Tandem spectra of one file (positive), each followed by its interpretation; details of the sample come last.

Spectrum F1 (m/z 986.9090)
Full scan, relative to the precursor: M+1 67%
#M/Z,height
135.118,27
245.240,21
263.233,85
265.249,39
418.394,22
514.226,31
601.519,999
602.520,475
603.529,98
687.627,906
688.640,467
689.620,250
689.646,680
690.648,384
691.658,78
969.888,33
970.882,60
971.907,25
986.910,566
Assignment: [M+NH4]+ of TG 60:3, C63H116O6 (rule-based lipid annotation). Observed at 10.8 min. Energy setting: 20.
Peak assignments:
- m/z 601.519 C39H69O4+
- m/z 687.627 C45H83O4+
- m/z 688.640 C45H84O4+•
- m/z 689.646 C45H85O4+
- m/z 691.658 C45H87O4+
- m/z 970.882 C62H116NO6+ (loss of CH4)
- m/z 986.910 C63H120NO6+ precursor

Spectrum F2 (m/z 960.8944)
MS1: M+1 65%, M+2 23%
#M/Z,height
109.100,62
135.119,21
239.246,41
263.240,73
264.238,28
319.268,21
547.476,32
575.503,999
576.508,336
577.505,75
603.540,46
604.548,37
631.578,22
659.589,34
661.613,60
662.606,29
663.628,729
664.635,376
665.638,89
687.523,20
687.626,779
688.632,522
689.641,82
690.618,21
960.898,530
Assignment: triacylglycerol; TG 58:2; C61H114O6; [M+NH4]+. Observed at 10.8 min. Energy setting: 20.
Peak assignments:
- m/z 575.503 C37H67O4+
- m/z 661.613 C43H81O4+
- m/z 663.628 C43H83O4+
- m/z 687.626 C45H83O4+
- m/z 689.641 C45H85O4+
- m/z 960.898 C61H118NO6+ precursor

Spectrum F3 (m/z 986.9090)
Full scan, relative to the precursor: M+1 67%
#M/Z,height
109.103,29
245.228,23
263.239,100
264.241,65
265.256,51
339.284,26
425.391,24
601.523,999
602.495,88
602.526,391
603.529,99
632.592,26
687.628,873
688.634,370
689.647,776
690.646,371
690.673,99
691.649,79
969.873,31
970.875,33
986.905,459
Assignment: triacylglycerol; TG 60:3; C63H116O6; [M+NH4]+. Observed at 10.8 min. Energy setting: 20.
Peak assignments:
- m/z 687.628 C45H83O4+
- m/z 689.647 C45H85O4+
- m/z 690.673 C45H88NO3+
- m/z 986.905 C63H120NO6+ precursor

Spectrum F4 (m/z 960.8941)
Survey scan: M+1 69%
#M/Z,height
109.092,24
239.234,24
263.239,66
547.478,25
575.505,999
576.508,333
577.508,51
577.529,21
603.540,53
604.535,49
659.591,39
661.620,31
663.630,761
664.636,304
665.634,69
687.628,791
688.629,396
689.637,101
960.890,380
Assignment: Level 3: TG 58:2 | C61H114O6 | [M+NH4]+. Observed at 10.8 min. Energy setting: 20.
Peak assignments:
- m/z 575.505 C37H67O4+
- m/z 663.630 C43H83O4+
- m/z 687.628 C45H83O4+
- m/z 960.890 C61H118NO6+ precursor

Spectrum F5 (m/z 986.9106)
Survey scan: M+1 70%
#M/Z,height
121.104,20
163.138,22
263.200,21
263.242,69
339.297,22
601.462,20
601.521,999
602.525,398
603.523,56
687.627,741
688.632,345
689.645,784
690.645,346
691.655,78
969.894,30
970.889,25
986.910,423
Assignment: Level 3: TG 60:3 | C63H116O6 | [M+NH4]+. Observed at 10.8 min. Energy setting: 20.
Peak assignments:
- m/z 601.521 C39H69O4+
- m/z 687.627 C45H83O4+
- m/z 689.645 C45H85O4+
- m/z 986.910 C63H120NO6+ precursor

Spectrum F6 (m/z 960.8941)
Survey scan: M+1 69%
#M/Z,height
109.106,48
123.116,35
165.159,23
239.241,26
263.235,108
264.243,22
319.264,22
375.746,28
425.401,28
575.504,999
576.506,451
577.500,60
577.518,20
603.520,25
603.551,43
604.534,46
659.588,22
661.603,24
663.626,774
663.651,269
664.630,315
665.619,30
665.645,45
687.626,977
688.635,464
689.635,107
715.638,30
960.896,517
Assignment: The ion is C61H118NO6+. Likely class: Glycerolipids. (p = 1.00). Observed at 10.8 min. Energy setting: 20.
Peak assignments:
- m/z 575.504 C37H67O4+
- m/z 663.626 C43H83O4+
- m/z 665.645 C43H85O4+
- m/z 687.626 C45H83O4+
- m/z 688.635 C45H84O4+•
- m/z 960.896 C61H118NO6+ precursor

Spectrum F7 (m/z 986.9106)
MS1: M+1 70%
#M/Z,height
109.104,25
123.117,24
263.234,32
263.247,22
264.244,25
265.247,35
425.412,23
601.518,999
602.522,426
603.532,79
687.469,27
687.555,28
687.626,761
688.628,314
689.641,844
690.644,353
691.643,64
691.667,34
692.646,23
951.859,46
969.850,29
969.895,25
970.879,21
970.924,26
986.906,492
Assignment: The ion is C63H120NO6+. Likely class: Glycerolipids. (p = 1.00). Observed at 10.8 min. Energy setting: 20.
Peak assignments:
- m/z 601.518 C39H69O4+
- m/z 603.532 C39H71O4+
- m/z 687.626 C45H83O4+
- m/z 689.641 C45H85O4+
- m/z 986.906 C63H120NO6+ precursor

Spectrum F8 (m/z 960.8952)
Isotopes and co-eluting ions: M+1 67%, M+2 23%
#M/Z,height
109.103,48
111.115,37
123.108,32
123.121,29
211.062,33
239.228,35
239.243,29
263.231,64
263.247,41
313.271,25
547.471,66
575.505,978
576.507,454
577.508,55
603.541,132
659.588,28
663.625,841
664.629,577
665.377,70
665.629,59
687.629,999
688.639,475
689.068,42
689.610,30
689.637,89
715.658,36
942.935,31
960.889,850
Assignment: Lipid: TG 58:2 (C61H114O6, [M+NH4]+). Observed at 10.9 min. Energy setting: 20.
Peak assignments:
- m/z 547.471 C35H63O4+
- m/z 575.505 C37H67O4+
- m/z 687.629 C45H83O4+
- m/z 688.639 C45H84O4+•
- m/z 960.889 C61H118NO6+ precursor

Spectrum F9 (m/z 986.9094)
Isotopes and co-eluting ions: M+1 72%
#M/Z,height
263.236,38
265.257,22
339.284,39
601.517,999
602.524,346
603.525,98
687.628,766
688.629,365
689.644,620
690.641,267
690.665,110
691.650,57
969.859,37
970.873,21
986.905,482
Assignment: The ion is C63H120NO6+. Likely class: Glycerolipids. (p = 1.00). Observed at 10.9 min. Energy setting: 20.
Peak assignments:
- m/z 601.517 C39H69O4+
- m/z 602.524 C39H70O4+•
- m/z 687.628 C45H83O4+
- m/z 689.644 C45H85O4+
- m/z 690.641 C44H84NO4+
- m/z 986.905 C63H120NO6+ precursor

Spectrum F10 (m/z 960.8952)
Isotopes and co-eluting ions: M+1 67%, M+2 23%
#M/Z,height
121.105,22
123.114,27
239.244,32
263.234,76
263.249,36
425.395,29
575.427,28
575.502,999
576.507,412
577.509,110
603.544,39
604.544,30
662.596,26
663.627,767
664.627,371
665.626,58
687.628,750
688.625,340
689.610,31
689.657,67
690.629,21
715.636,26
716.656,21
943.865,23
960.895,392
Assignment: The ion is C61H118NO6+. Likely class: Glycerolipids. (p = 1.00). Observed at 10.9 min. Energy setting: 20.
Peak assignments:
- m/z 575.502 C37H67O4+
- m/z 663.627 C43H83O4+
- m/z 664.627 C42H82NO4+
- m/z 687.628 C45H83O4+
- m/z 688.625 C44H82NO4+
- m/z 960.895 C61H118NO6+ precursor

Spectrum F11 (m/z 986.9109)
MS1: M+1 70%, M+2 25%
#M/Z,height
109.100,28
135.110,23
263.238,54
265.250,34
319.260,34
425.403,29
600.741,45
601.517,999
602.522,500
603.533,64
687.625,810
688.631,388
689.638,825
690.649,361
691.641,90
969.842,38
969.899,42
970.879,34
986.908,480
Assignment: Lipid: TG 60:3 (C63H116O6, [M+NH4]+). Observed at 10.9 min. Energy setting: 20.
Peak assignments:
- m/z 263.238 C18H31O+
- m/z 601.517 C39H69O4+
- m/z 603.533 C39H71O4+
- m/z 687.625 C45H83O4+
- m/z 986.908 C63H120NO6+ precursor

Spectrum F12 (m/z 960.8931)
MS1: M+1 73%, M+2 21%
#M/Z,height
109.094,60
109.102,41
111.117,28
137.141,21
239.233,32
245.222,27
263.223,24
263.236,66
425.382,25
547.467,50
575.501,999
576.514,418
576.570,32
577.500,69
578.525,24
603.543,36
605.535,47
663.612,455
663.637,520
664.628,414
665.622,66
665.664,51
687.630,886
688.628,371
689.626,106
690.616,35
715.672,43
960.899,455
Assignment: The ion is C61H118NO6+. Likely class: Glycerolipids. (p = 1.00). Observed at 10.9 min. Energy setting: 20.
Peak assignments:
- m/z 109.102 C8H13+
- m/z 263.236 C18H31O+
- m/z 575.501 C37H67O4+
- m/z 576.514 C37H68O4+•
- m/z 687.630 C45H83O4+
- m/z 688.628 C44H82NO4+
- m/z 960.899 C61H118NO6+ precursor

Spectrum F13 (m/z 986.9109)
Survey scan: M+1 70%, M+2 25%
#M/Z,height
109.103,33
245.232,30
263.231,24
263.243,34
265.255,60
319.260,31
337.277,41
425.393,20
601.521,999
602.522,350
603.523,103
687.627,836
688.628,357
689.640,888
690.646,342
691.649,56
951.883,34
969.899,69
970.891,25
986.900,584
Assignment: Level 3: TG 60:3 | C63H116O6 | [M+NH4]+. Observed at 10.9 min. Energy setting: 20.
Peak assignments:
- m/z 601.521 C39H69O4+
- m/z 687.627 C45H83O4+
- m/z 986.900 C63H120NO6+ precursor

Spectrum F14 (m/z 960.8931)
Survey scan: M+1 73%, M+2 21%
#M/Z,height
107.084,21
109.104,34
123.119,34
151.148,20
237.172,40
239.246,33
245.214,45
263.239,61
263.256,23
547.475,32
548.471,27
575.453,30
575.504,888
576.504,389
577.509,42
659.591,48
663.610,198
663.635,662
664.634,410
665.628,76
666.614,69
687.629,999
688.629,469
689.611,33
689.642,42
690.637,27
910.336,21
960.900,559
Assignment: Tentative composition C61H118NO6+. Observed at 10.9 min. Energy setting: 20.
Peak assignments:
- m/z 575.504 C37H67O4+
- m/z 687.629 C45H83O4+
- m/z 689.642 C45H85O4+
- m/z 960.900 C61H118NO6+ precursor

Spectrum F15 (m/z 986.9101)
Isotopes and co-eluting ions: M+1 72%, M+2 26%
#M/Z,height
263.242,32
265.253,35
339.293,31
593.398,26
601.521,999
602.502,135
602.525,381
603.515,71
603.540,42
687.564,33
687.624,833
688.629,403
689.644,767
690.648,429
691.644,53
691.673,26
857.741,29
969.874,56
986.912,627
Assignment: triacylglycerol; TG 60:3; C63H116O6; [M+NH4]+. Observed at 10.9 min. Energy setting: 20.
Peak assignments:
- m/z 601.521 C39H69O4+
- m/z 689.644 C45H85O4+
- m/z 986.912 C63H120NO6+ precursor

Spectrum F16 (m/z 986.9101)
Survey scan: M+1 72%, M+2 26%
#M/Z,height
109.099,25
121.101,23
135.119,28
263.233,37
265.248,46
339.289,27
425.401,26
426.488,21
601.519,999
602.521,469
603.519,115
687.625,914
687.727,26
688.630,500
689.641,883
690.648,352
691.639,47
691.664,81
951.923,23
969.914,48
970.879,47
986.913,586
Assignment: Level 3: TG 60:3 | C63H116O6 | [M+NH4]+. Observed at 10.9 min. Energy setting: 20.
Peak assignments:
- m/z 601.519 C39H69O4+
- m/z 603.519 C38H69NO4+•
- m/z 687.625 C45H83O4+
- m/z 689.641 C45H85O4+
- m/z 970.879 C62H116NO6+ (loss of CH4)
- m/z 986.913 C63H120NO6+ precursor

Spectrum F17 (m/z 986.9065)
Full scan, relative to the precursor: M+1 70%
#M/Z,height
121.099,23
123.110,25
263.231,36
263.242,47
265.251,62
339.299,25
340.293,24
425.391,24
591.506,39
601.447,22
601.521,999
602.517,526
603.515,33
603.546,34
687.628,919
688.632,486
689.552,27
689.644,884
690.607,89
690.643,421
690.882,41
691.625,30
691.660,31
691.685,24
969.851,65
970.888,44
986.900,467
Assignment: The ion is C63H120NO6+. Likely class: Glycerolipids. (p = 1.00). Observed at 10.9 min. Energy setting: 20.
Peak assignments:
- m/z 601.521 C39H69O4+
- m/z 602.517 C38H68NO4+
- m/z 687.628 C45H83O4+
- m/z 689.644 C45H85O4+
- m/z 690.607 C43H80NO5+
- m/z 690.643 C44H84NO4+
- m/z 986.900 C63H120NO6+ precursor

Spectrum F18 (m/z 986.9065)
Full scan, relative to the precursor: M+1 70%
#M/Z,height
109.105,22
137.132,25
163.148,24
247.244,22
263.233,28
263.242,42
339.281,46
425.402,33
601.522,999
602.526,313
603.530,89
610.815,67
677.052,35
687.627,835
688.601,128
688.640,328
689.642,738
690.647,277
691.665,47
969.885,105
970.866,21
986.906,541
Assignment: Lipid: TG 60:3 (C63H116O6, [M+NH4]+). Observed at 10.9 min. Energy setting: 20.
Peak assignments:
- m/z 601.522 C39H69O4+
- m/z 687.627 C45H83O4+
- m/z 688.601 C44H80O5+•
- m/z 688.640 C45H84O4+•
- m/z 689.642 C45H85O4+
- m/z 969.885 C63H117O6+ (loss of NH3)
- m/z 986.906 C63H120NO6+ precursor

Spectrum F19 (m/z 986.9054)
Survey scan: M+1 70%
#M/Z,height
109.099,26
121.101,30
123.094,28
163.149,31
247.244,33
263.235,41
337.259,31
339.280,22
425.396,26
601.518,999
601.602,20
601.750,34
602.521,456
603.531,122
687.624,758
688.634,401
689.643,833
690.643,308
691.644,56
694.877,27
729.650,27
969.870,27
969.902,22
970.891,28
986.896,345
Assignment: The ion is C63H120NO6+. Likely class: Glycerolipids. (p = 1.00). Observed at 10.9 min. Energy setting: 20.
Peak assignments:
- m/z 601.518 C39H69O4+
- m/z 603.531 C39H71O4+
- m/z 688.634 C45H84O4+•
- m/z 689.643 C45H85O4+

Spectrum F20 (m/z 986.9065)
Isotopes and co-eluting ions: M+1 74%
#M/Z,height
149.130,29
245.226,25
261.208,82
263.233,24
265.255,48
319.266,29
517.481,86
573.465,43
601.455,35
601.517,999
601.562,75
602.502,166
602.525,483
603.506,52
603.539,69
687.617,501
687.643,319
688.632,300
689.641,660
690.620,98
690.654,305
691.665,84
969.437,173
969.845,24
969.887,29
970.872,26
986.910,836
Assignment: The ion is C63H120NO6+. Likely class: Glycerolipids. (p = 1.00). Observed at 10.9 min. Energy setting: 20.
Peak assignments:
- m/z 517.481 C31H65O5+
- m/z 601.517 C39H69O4+
- m/z 602.525 C39H70O4+•
- m/z 687.617 C44H81NO4+•
- m/z 689.641 C45H85O4+
- m/z 986.910 C63H120NO6+ precursor

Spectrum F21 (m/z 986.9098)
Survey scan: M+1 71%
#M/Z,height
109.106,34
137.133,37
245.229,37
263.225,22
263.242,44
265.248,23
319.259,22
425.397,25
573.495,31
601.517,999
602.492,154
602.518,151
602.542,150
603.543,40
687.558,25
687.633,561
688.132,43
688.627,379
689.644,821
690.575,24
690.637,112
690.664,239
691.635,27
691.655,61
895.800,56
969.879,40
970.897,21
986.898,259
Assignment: The ion is C63H120NO6+. (p = 1.00). Observed at 10.9 min. Energy setting: 20.
Peak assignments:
- m/z 601.517 C39H69O4+
- m/z 602.492 C38H66O5+•
- m/z 688.627 C44H82NO4+
- m/z 689.644 C45H85O4+
- m/z 690.637 C44H84NO4+

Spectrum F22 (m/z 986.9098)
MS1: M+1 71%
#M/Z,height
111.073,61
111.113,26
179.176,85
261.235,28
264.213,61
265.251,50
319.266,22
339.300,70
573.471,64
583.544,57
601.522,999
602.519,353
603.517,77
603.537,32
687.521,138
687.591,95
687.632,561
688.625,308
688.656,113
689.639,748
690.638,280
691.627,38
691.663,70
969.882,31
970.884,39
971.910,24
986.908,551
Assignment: The ion is C63H120NO6+. Likely class: Glycerolipids. (p = 1.00). Observed at 10.9 min. Energy setting: 20.
Peak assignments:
- m/z 583.544 C40H71O2+
- m/z 601.522 C39H69O4+
- m/z 687.591 C44H79O5+
- m/z 687.632 C45H83O4+
- m/z 688.625 C44H82NO4+
- m/z 690.638 C44H84NO4+
- m/z 691.663 C45H87O4+
- m/z 986.908 C63H120NO6+ precursor

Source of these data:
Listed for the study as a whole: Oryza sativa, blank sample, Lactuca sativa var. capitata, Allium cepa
Instrument: Waters Xevo G2 Q-Tof
Sample metadata: tissue: caryopsis; biomaterial provider: National BioResource Project; strain: W1866
Data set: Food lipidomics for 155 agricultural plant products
